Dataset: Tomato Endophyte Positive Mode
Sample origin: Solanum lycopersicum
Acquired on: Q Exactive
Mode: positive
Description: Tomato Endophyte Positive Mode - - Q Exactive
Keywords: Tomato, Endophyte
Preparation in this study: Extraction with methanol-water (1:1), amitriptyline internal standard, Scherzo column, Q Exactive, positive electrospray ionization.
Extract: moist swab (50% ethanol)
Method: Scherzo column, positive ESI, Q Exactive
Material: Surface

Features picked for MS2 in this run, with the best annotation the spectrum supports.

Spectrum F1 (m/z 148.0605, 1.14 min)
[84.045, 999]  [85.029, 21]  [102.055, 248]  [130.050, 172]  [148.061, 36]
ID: Best structure, with high confidence: glutamic acid, NC(CCC(=O)O)C(=O)O (C5H9NO4, [M+H]+).
Peaks: 148.061 precursor; 130.050 C5H8NO3+ (loss of H2O); 102.055 C4H8NO2+ (loss of CH2O2); 84.045 C4H6NO+ (loss of CH2O2 + H2O)
Candidates for C5H9NO4 [M+H]+, with the chance of each: glutamic acid, NC(CCC(=O)O)C(=O)O: 94%; none of these: 6%

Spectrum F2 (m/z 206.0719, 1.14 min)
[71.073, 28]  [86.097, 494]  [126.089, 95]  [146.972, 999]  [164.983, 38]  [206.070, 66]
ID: Not annotated.

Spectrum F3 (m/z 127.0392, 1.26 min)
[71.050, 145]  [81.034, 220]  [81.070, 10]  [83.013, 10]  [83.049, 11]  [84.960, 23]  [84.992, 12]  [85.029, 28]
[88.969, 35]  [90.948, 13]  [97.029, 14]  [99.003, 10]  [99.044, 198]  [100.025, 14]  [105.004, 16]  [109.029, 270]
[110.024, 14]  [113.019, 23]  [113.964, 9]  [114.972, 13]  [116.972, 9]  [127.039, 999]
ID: Composition C6H7O3+; not identified further.
Peaks: 127.039 precursor; 109.029 C6H5O2+ (loss of H2O); 99.044 C5H7O2+ (loss of CO); 97.029 C5H5O2+ (loss of CH2O); 85.029 C4H5O2+ (loss of C2H2O); 84.992 C3HO3+ (loss of C3H6); 83.049 C5H7O+ (loss of CO2); 81.034 C5H5O+ (loss of CH2O2); 71.050 C4H7O+ (loss of C2O2)
